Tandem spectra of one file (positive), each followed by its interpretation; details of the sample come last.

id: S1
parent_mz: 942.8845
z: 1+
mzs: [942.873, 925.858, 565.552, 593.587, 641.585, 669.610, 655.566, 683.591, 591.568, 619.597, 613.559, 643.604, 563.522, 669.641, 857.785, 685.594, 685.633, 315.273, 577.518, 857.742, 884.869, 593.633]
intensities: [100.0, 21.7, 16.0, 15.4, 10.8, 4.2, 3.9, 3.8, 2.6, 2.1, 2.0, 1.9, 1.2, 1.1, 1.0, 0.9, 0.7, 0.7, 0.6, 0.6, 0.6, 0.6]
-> Tentative composition C61H116NO5+. RT = 11.3 min.
Peak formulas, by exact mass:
565.552 = C37H73O3+
591.568 = C39H75O3+
593.587 = C39H77O3+
641.585 = C43H77O3+
643.604 = C43H79O3+
669.641 = C42H85O5+
925.858 = C61H113O5+ loss of NH3
942.873 = C61H116NO5+ precursor

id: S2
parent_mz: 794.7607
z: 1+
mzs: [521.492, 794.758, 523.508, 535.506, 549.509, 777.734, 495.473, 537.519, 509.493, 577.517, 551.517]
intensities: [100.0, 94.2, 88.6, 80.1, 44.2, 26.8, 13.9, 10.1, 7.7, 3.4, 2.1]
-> Ion formula C50H100NO5+; adduct and structure open. Confidence 0.99. RT = 10.6 min.
Peak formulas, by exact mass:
509.493 = C33H65O3+
521.492 = C34H65O3+
523.508 = C34H67O3+
535.506 = C35H67O3+
777.734 = C50H97O5+ loss of NH3
794.758 = C50H100NO5+ precursor

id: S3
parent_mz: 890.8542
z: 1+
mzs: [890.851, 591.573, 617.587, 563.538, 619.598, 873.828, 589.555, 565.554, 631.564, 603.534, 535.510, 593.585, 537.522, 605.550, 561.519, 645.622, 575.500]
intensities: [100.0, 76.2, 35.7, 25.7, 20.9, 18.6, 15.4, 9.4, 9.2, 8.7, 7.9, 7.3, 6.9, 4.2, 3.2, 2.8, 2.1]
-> [M+NH4]+ of C57H108O5. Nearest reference: TG O-54:2; the fit is partial. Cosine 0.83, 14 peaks. RT = 11.2 min.
Peak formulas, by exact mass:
537.522 = C35H69O3+
563.538 = C37H71O3+
589.555 = C39H73O3+
591.573 = C39H75O3+
605.550 = C39H73O4+
873.828 = C57H109O5+ loss of NH3
890.851 = C57H112NO5+ precursor

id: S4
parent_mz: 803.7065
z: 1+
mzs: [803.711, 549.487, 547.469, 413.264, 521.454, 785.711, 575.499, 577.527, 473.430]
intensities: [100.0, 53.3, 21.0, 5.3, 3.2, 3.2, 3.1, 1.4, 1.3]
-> Tentative composition C51H95O6+. RT = 10.1 min.
Peak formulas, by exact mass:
521.454 = C33H61O4+
547.469 = C35H63O4+
549.487 = C35H65O4+
803.711 = C51H95O6+ precursor

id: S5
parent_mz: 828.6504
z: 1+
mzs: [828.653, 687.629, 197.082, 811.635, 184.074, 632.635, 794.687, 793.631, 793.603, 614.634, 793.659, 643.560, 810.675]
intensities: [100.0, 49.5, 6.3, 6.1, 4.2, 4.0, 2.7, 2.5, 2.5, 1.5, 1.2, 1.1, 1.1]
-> Formula only (level 4): ion C47H91NO8P+; adduct uncertain. RT = 8.3 min.
Peak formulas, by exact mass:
632.635 = C42H82NO2+
687.629 = C45H83O4+
828.653 = C47H91NO8P+ precursor

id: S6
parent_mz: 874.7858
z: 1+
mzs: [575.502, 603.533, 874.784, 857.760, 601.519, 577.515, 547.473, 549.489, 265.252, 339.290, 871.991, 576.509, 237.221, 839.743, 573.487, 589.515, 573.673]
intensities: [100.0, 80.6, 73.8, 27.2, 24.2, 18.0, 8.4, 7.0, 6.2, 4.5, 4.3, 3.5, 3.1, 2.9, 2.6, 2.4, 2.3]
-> triacylglycerol; TG 52:3; C55H100O6; [M+NH4]+. RT = 10.3 min.
Peak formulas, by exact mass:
265.252 = C18H33O+
339.290 = C21H39O3+
547.473 = C35H63O4+
549.489 = C35H65O4+
575.502 = C37H67O4+
601.519 = C39H69O4+
603.533 = C39H71O4+
857.760 = C55H101O6+ loss of NH3
874.784 = C55H104NO6+ precursor

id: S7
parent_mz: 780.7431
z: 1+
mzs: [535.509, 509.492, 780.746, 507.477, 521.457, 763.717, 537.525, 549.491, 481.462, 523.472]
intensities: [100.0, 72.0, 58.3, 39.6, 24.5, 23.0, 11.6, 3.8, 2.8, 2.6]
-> C49H98NO5+; most likely C49H94O5 as [M+NH4]+. No structure assigned. Confidence 0.95. RT = 10.5 min.
Peak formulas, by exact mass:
507.477 = C33H63O3+
509.492 = C33H65O3+
535.509 = C35H67O3+
537.525 = C35H69O3+
763.717 = C49H95O5+ loss of NH3
780.746 = C49H98NO5+ precursor

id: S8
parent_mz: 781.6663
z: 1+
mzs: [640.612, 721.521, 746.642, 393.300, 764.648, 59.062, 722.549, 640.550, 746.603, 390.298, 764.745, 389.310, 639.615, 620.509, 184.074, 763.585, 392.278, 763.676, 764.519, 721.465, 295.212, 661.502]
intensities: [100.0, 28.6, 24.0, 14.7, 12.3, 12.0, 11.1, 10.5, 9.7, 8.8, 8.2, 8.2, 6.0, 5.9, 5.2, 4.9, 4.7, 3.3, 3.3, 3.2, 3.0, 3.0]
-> Ion formula C46H89N2O7+; adduct and structure open. This ion alone may not settle the call. Confidence 0.92. RT = 8.3 min.
Peak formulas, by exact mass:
390.298 = C24H40NO3+
392.278 = C23H38NO4+
393.300 = C24H41O4+
640.550 = C38H74NO6+

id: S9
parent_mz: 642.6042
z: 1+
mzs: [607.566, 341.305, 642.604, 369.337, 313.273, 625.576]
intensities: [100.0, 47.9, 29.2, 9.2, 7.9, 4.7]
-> DG 18:0_18:0, C39H76O5, [M+NH4]+; diacylglycerol by its class-specific fragments. RT = 8.8 min.
Peak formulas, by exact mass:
313.273 = C19H37O3+
341.305 = C21H41O3+
369.337 = C23H45O3+
607.566 = C39H75O4+ loss of H2O + NH3
625.576 = C39H77O5+ loss of NH3
642.604 = C39H80NO5+ precursor

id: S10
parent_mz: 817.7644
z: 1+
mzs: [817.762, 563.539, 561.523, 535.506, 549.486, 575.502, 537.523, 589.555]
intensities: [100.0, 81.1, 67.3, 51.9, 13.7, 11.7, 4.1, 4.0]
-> Tentative composition C53H101O5+. RT = 10.7 min.
Peak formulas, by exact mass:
535.506 = C35H67O3+
537.523 = C35H69O3+
549.486 = C35H65O4+
561.523 = C37H69O3+
563.539 = C37H71O3+
575.502 = C37H67O4+
589.555 = C39H73O3+
817.762 = C53H101O5+ precursor

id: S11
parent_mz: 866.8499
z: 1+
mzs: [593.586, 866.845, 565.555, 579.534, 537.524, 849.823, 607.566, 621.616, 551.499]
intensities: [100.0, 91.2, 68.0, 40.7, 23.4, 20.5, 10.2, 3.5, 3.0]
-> TG O-52:0, C55H108O5, [M+NH4]+ (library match). Compound class: ether triacylglycerol. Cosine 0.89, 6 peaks. RT = 11.4 min.
Peak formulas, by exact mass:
565.555 = C37H73O3+
593.586 = C39H77O3+
866.845 = C55H112NO5+ precursor

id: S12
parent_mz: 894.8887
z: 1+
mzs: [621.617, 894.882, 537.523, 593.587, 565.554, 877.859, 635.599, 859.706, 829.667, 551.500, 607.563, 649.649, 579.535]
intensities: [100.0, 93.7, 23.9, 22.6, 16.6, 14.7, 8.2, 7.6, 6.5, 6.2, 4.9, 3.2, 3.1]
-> Tentative composition C57H116NO5+. RT = 11.7 min.
Peak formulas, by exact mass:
537.523 = C35H69O3+
565.554 = C37H73O3+
593.587 = C39H77O3+
621.617 = C41H81O3+
877.859 = C57H113O5+ loss of NH3
894.882 = C57H116NO5+ precursor

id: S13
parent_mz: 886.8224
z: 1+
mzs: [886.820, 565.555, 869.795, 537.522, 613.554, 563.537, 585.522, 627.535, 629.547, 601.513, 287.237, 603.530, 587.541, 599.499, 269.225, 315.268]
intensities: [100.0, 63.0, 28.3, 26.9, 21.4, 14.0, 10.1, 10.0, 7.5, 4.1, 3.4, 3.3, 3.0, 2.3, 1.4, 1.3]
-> Tentative composition C57H108NO5+. RT = 10.9 min.
Peak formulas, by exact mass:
287.237 = C20H31O+
537.522 = C35H69O3+
563.537 = C37H71O3+
565.555 = C37H73O3+
585.522 = C39H69O3+
587.541 = C39H71O3+
613.554 = C41H73O3+
629.547 = C41H73O4+
869.795 = C57H105O5+ loss of NH3
886.820 = C57H108NO5+ precursor

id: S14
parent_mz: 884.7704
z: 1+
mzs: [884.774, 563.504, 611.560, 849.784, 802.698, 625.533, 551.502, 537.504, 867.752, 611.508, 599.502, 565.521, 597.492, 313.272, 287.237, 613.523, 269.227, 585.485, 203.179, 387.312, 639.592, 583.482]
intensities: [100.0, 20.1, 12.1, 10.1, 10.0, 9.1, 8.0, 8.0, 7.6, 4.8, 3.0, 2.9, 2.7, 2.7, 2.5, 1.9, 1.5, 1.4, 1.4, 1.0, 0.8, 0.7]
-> Ion formula C56H102NO6+; adduct and structure open. Confidence 0.92. RT = 10.3 min.
Peak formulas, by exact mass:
203.179 = C15H23+
269.227 = C20H29+
287.237 = C20H31O+
313.272 = C19H37O3+
387.312 = C22H43O5+
537.504 = C38H65O+
551.502 = C35H67O4+
563.504 = C36H67O4+
565.521 = C36H69O4+
585.485 = C38H65O4+
599.502 = C39H67O4+
611.560 = C38H75O5+
639.592 = C40H79O5+
884.774 = C56H102NO6+ precursor

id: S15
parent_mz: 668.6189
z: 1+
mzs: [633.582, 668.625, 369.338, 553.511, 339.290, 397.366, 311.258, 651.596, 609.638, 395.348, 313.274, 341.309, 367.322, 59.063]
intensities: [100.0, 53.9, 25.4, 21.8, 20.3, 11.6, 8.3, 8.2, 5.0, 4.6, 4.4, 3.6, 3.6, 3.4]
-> Fragments are those of a diacylglycerol. Mass fits DG 38:1, C41H78O5, as [M+NH4]+. RT = 8.9 min.
Peak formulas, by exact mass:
311.258 = C19H35O3+
313.274 = C19H37O3+
339.290 = C21H39O3+
369.338 = C23H45O3+
397.366 = C25H49O3+
633.582 = C41H77O4+ loss of H2O + NH3
668.625 = C41H82NO5+ precursor

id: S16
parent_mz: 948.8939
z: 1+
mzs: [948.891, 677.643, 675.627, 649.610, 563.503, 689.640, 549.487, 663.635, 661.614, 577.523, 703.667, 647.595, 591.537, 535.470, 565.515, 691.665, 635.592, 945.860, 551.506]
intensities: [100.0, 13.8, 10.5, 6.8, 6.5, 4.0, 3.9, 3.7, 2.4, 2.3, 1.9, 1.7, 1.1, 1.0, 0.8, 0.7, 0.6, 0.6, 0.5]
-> Level 3: TG 57:1 | C60H114O6 | [M+NH4]+. RT = 11.4 min.
Peak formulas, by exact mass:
535.470 = C34H63O4+
549.487 = C35H65O4+
563.503 = C36H67O4+
565.515 = C36H69O4+
591.537 = C38H71O4+
647.595 = C42H79O4+
649.610 = C42H81O4+
661.614 = C43H81O4+
675.627 = C44H83O4+
677.643 = C44H85O4+
948.891 = C60H118NO6+ precursor

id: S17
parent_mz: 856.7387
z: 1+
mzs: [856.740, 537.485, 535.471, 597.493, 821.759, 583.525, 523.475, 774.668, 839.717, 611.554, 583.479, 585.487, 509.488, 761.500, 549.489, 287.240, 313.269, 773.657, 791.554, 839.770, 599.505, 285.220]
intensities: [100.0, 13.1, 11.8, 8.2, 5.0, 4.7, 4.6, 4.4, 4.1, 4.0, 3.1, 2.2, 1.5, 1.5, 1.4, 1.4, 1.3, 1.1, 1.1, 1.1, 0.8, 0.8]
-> Ion formula C54H98NO6+; adduct and structure open. Likely class: Glycerolipids. Confidence 0.99. RT = 10.0 min.
Peak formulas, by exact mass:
285.220 = C20H29O+
535.471 = C34H63O4+
537.485 = C34H65O4+
549.489 = C35H65O4+
585.487 = C38H65O4+
599.505 = C39H67O4+
774.668 = C49H90O6+•
839.717 = C54H95O6+ loss of NH3
856.740 = C54H98NO6+ precursor

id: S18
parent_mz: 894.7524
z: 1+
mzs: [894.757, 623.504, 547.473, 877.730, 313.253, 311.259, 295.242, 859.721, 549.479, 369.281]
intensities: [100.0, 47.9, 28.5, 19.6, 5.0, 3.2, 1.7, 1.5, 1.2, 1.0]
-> triacylglycerol; TG 54:7; C57H96O6; [M+NH4]+. RT = 9.8 min.
Peak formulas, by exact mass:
311.259 = C19H35O3+
313.253 = C22H33O+
547.473 = C35H63O4+
623.504 = C41H67O4+
877.730 = C57H97O6+ loss of NH3
894.757 = C57H100NO6+ precursor

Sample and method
Source: Mus musculus
Sample metadata: method: QTOF positive mode; treatment: adipocyte conditioned medium, BSA; genotype: wild type; material: macrophages
Study: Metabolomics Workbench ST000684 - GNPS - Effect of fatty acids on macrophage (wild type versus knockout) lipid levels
Keywords: Metabolomics Workbench, ST000684, MS analysis
Accession: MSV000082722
